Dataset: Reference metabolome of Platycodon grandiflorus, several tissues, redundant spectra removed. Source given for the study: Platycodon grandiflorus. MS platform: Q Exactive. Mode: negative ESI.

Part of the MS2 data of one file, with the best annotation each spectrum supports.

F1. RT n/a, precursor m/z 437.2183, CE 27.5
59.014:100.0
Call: Best ion formula, uncertain: C23H33O8-.
Peak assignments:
59.014 = C2H3O2-

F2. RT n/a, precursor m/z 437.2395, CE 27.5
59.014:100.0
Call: Best ion formula, uncertain: C20H37O10-.
Peak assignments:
59.014 = C2H3O2-

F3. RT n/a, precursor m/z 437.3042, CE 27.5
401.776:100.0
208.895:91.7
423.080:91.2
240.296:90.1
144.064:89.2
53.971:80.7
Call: Unknown.

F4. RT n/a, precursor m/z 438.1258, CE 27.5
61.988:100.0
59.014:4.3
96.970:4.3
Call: Unassigned.

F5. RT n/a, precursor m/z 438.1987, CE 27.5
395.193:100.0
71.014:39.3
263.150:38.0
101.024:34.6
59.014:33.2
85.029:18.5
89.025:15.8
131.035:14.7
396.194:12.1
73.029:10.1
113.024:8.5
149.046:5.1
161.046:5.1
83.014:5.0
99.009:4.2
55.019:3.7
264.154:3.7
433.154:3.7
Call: The ion is C18H32NO11-.
Peak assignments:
395.193 = C17H31O10-
263.150 = C12H23O6-
161.046 = C6H9O5-
149.046 = C5H9O5-
131.035 = C5H7O4-
113.024 = C5H5O3-
101.024 = C4H5O3-
99.009 = C4H3O3-
89.025 = C3H5O3-
85.029 = C4H5O2-
83.014 = C4H3O2-
73.029 = C3H5O2-
71.014 = C3H3O2-
59.014 = C2H3O2-

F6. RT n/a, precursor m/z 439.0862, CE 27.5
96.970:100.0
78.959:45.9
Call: Likely formula C12H25O15P ([M-H]-, ion C12H24O15P-).
Peak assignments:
96.970 = H2O4P-
78.959 = O3P-
Possible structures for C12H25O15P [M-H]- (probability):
O=P(O)(O)OC(O)C(O)C(O)C(O)C(O)COC1OC(CO)C(O)C(O)C1O (in silico): 0.07
O=P(O)(O)OCC(O)C(O)C(O)C(O)C(O)OCC1OC(O)C(O)C(O)C1O (in silico): 0.03
something else: 0.90

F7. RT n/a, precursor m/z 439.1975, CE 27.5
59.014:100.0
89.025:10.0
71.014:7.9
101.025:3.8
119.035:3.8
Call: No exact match. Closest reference: a known compound, C=CC1(C)CC(OC(=O)C(=CCOC(C)=O)CO)C(C(=C)C(=O)OC)C(O)C1C(=C)CO ([M-H]- 451.1974), shifted by -12.0000 (-C). Likely C22H32O9, observed as [M-H]-. The scaffold is a hypothesis.
Peak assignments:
119.035 = C4H7O4-
101.025 = C4H5O3-
89.025 = C3H5O3-
71.014 = C3H3O2-
59.014 = C2H3O2-

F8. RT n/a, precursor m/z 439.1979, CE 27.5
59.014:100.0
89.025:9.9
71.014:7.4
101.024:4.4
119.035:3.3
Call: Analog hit: a known compound | C=CC1(C)CC(OC(=O)C(=CCOC(C)=O)CO)C(C(=C)C(=O)OC)C(O)C1C(=C)CO | [M-H]- | delta -12.0000 | -C. So [M-H]- of C22H32O9. Treat the relationship as a lead only.
Peak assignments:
119.035 = C4H7O4-
101.024 = C4H5O3-
89.025 = C3H5O3-
71.014 = C3H3O2-
59.014 = C2H3O2-

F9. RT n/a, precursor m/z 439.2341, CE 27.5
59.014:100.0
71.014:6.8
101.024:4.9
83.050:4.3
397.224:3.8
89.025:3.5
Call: Likely formula C23H36O8 ([M-H]-, ion C23H35O8-).
Peak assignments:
101.024 = C4H5O3-
83.050 = C5H7O-
71.014 = C3H3O2-
59.014 = C2H3O2-

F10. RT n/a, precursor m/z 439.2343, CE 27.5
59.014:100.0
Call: Likely formula C23H36O8 ([M-H]-, ion C23H35O8-).
Peak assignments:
59.014 = C2H3O2-

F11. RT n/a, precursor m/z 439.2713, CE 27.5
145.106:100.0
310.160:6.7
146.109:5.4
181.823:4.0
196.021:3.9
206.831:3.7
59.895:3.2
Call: No annotation.

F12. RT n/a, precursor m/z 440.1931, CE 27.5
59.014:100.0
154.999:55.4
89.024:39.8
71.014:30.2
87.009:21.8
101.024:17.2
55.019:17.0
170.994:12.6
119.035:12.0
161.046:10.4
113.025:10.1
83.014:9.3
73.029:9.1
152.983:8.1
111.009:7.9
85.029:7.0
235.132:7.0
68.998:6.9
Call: Best formula C21H31NO9 as [M-H]-; not identified further.
Peak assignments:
161.046 = C6H9O5-
119.035 = C4H7O4-
113.025 = C5H5O3-
111.009 = C5H3O3-
101.024 = C4H5O3-
89.024 = C3H5O3-
87.009 = C3H3O3-
85.029 = C4H5O2-
83.014 = C4H3O2-
73.029 = C3H5O2-
71.014 = C3H3O2-
68.998 = C3HO2-
59.014 = C2H3O2-
55.019 = C3H3O-

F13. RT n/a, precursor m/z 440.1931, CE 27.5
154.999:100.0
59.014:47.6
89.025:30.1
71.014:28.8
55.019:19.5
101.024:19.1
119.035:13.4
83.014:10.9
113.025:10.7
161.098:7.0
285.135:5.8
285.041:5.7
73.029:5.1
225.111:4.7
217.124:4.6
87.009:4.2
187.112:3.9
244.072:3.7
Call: Level 4: C21H31NO9 | [M-H]-.
Peak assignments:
285.135 = C14H21O6-
217.124 = C14H17O2-
161.098 = C11H13O-
119.035 = C4H7O4-
113.025 = C5H5O3-
101.024 = C4H5O3-
89.025 = C3H5O3-
87.009 = C3H3O3-
83.014 = C4H3O2-
73.029 = C3H5O2-
71.014 = C3H3O2-
59.014 = C2H3O2-
55.019 = C3H3O-

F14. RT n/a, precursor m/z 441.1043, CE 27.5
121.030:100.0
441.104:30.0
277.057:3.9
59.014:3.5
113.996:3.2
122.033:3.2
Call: Ion C19H21O12-; neutral C19H22O12, RDBE 9; structure open.
Peak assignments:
441.104 = C19H21O12- (precursor)
121.030 = C7H5O2-

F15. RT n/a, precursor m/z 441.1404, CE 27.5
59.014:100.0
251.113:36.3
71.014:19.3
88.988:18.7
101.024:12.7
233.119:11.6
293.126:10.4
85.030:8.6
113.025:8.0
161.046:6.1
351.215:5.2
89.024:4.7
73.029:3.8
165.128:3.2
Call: Likely formula C20H26O11 ([M-H]-, ion C20H25O11-).
Peak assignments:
293.126 = C12H21O8-
251.113 = C10H19O7-
233.119 = C14H17O3-
161.046 = C6H9O5-
113.025 = C5H5O3-
101.024 = C4H5O3-
89.024 = C3H5O3-
88.988 = C2HO4-
85.030 = C4H5O2-
71.014 = C3H3O2-
59.014 = C2H3O2-

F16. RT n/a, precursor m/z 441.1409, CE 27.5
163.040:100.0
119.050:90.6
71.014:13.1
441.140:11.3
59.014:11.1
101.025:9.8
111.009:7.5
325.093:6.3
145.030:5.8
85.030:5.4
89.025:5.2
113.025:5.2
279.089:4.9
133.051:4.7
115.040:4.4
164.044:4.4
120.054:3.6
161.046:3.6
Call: Likely formula C20H26O11 ([M-H]-, ion C20H25O11-).
Peak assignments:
441.140 = C20H25O11- (precursor)
325.093 = C15H17O8-
279.089 = C14H15O6-
163.040 = C9H7O3-
145.030 = C9H5O2-
133.051 = C5H9O4-
119.050 = C8H7O-
115.040 = C5H7O3-
113.025 = C5H5O3-
111.009 = C5H3O3-
101.025 = C4H5O3-
89.025 = C3H5O3-
85.030 = C4H5O2-
71.014 = C3H3O2-
59.014 = C2H3O2-

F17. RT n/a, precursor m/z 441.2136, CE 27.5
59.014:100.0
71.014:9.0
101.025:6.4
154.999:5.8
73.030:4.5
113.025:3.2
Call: Best ion formula, uncertain: C22H33O9-.
Peak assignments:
101.025 = C4H5O3-
73.030 = C3H5O2-
71.014 = C3H3O2-
59.014 = C2H3O2-
Possible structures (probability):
CC1CCCC=CC2CC(OC3OC(CO)C(O)C(O)C3O)CC2C(O)C=CC(=O)O1 as [M-H]-: 0.12
CC1CCC23CCC(OC4OC(CO)C(O)C(O)C4O)C12C(C=O)=CC3(C)C as [M+HCOO]-: 0.09
something else: 0.79

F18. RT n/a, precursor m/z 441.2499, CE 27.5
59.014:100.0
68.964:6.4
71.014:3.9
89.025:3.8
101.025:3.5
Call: Likely formula C23H38O8 ([M-H]-, ion C23H37O8-).
Peak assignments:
59.014 = C2H3O2-

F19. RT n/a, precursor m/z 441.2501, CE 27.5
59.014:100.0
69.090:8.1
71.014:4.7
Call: Likely formula C23H38O8 ([M-H]-, ion C23H37O8-).
Peak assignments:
71.014 = C3H3O2-
59.014 = C2H3O2-

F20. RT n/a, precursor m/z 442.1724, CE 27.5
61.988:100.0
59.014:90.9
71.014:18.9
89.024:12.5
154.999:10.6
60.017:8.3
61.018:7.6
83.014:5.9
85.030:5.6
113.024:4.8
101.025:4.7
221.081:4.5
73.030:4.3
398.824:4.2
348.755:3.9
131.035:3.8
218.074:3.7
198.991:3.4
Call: Best ion formula, uncertain: C20H28NO10-.
Peak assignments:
113.024 = C5H5O3-
101.025 = C4H5O3-
89.024 = C3H5O3-
85.030 = C4H5O2-
83.014 = C4H3O2-
73.030 = C3H5O2-
71.014 = C3H3O2-
59.014 = C2H3O2-

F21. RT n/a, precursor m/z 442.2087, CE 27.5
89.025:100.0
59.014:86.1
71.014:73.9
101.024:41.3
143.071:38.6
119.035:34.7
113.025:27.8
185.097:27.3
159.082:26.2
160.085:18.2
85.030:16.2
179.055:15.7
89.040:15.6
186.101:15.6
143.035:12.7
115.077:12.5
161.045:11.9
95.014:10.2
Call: Likely formula C21H33NO9 ([M-H]-, ion C21H32NO9-).
Peak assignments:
185.097 = C13H13O-
161.045 = C6H9O5-
159.082 = C11H11O-
143.071 = C7H11O3-
143.035 = C6H7O4-
119.035 = C4H7O4-
115.077 = C6H11O2-
113.025 = C5H5O3-
101.024 = C4H5O3-
95.014 = C5H3O2-
89.040 = C7H5-
89.025 = C3H5O3-
85.030 = C4H5O2-
71.014 = C3H3O2-
59.014 = C2H3O2-
Possible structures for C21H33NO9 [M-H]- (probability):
CC1CC(C)C(=O)C(C(CC2CC(=O)NC(=O)C2)OC2OC(CO)C(O)C(O)C2O)C1: 0.14
something else: 0.86

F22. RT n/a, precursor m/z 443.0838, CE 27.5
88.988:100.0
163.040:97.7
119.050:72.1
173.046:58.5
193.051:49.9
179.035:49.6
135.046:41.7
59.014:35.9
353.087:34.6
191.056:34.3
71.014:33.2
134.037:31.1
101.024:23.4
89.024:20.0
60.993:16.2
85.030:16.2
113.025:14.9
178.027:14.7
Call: Best ion formula, uncertain: C18H19O13-.
Peak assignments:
193.051 = C10H9O4-
191.056 = C7H11O6-
179.035 = C9H7O4-
178.027 = C9H6O4-•
173.046 = C7H9O5-
163.040 = C9H7O3-
135.046 = C8H7O2-
134.037 = C8H6O2-•
119.050 = C8H7O-
113.025 = C5H5O3-
101.024 = C4H5O3-
89.024 = C3H5O3-
88.988 = C2HO4-
85.030 = C4H5O2-
71.014 = C3H3O2-
60.993 = CHO3-
59.014 = C2H3O2-

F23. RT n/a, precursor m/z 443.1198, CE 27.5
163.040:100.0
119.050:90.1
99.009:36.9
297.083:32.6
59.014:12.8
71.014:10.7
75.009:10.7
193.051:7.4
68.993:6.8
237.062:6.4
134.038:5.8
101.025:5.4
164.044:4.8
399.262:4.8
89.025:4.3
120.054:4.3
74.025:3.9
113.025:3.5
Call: Likely formula C19H24O12 ([M-H]-, ion C19H23O12-).
Peak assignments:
297.083 = C10H17O10-
237.062 = C8H13O8-
193.051 = C10H9O4-
163.040 = C9H7O3-
119.050 = C8H7O-
101.025 = C4H5O3-
99.009 = C4H3O3-
89.025 = C3H5O3-
75.009 = C2H3O3-
71.014 = C3H3O2-
59.014 = C2H3O2-

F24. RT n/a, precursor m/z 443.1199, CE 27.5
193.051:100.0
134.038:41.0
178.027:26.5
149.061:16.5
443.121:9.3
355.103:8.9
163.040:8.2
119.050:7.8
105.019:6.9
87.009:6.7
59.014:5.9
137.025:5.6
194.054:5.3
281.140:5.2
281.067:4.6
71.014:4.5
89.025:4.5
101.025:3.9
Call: Likely formula C19H24O12 ([M-H]-, ion C19H23O12-). Likely class: Organooxygen compounds.
Peak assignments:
443.121 = C19H23O12- (precursor)
355.103 = C16H19O9-
281.140 = C15H21O5-
281.067 = C13H13O7-
193.051 = C10H9O4-
178.027 = C9H6O4-•
163.040 = C9H7O3-
149.061 = C9H9O2-
137.025 = C7H5O3-
134.038 = C8H6O2-•
119.050 = C8H7O-
105.019 = C3H5O4-
89.025 = C3H5O3-
87.009 = C3H3O3-
71.014 = C3H3O2-
59.014 = C2H3O2-

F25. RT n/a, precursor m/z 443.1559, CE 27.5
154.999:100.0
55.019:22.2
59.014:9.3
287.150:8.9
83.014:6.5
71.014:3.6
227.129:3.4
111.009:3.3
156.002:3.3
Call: Likely formula C20H28O11 ([M-H]-, ion C20H27O11-).
Peak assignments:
287.150 = C14H23O6-
83.014 = C4H3O2-
59.014 = C2H3O2-
55.019 = C3H3O-

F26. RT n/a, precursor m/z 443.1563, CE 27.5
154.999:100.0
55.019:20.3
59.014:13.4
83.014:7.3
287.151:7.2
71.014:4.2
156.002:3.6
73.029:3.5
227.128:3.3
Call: Likely formula C20H28O11 ([M-H]-, ion C20H27O11-).
Peak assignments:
287.151 = C14H23O6-
83.014 = C4H3O2-
71.014 = C3H3O2-
59.014 = C2H3O2-
55.019 = C3H3O-

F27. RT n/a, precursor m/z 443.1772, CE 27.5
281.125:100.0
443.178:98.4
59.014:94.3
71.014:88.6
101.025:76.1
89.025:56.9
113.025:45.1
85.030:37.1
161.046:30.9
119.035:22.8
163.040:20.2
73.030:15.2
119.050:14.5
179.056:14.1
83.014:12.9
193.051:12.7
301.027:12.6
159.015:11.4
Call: The ion is C17H31O13-.
Peak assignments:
443.178 = C17H31O13- (precursor)
281.125 = C11H21O8-
193.051 = C10H9O4-
179.056 = C6H11O6-
163.040 = C9H7O3-
161.046 = C6H9O5-
159.015 = C2H7O8-
119.050 = C8H7O-
119.035 = C4H7O4-
113.025 = C5H5O3-
101.025 = C4H5O3-
89.025 = C3H5O3-
85.030 = C4H5O2-
83.014 = C4H3O2-
73.030 = C3H5O2-
71.014 = C3H3O2-
59.014 = C2H3O2-

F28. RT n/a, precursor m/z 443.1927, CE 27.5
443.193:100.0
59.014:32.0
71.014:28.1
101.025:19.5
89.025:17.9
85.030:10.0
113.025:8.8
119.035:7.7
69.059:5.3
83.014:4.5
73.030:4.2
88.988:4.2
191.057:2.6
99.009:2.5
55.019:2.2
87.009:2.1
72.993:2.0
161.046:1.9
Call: Likely formula C21H32O10 ([M-H]-, ion C21H31O10-). Likely class: Prenol lipids.
Peak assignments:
443.193 = C21H31O10- (precursor)
191.057 = C7H11O6-
161.046 = C6H9O5-
119.035 = C4H7O4-
113.025 = C5H5O3-
101.025 = C4H5O3-
99.009 = C4H3O3-
89.025 = C3H5O3-
88.988 = C2HO4-
87.009 = C3H3O3-
85.030 = C4H5O2-
83.014 = C4H3O2-
73.030 = C3H5O2-
72.993 = C2HO3-
71.014 = C3H3O2-
59.014 = C2H3O2-
55.019 = C3H3O-
Possible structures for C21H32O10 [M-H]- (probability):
dihydrophaseic acid 4-O-glucoside, CC(C=CC1(O)C2(C)COC1(C)CC(OC1OC(CO)C(O)C(O)C1O)C2)=CC(=O)O: 0.16
something else: 0.84

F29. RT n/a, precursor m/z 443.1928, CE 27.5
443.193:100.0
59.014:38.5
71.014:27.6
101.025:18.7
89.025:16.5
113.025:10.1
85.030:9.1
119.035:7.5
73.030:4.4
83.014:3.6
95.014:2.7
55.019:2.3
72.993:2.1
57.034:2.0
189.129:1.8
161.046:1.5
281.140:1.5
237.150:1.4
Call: Likely formula C21H32O10 ([M-H]-, ion C21H31O10-). Likely class: Prenol lipids.
Peak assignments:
443.193 = C21H31O10- (precursor)
189.129 = C13H17O-
119.035 = C4H7O4-
113.025 = C5H5O3-
101.025 = C4H5O3-
95.014 = C5H3O2-
89.025 = C3H5O3-
85.030 = C4H5O2-
83.014 = C4H3O2-
73.030 = C3H5O2-
72.993 = C2HO3-
71.014 = C3H3O2-
59.014 = C2H3O2-
57.034 = C3H5O-
55.019 = C3H3O-
Possible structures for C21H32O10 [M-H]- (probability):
dihydrophaseic acid 4-O-glucoside, CC(C=CC1(O)C2(C)COC1(C)CC(OC1OC(CO)C(O)C(O)C1O)C2)=CC(=O)O: 0.16
something else: 0.84
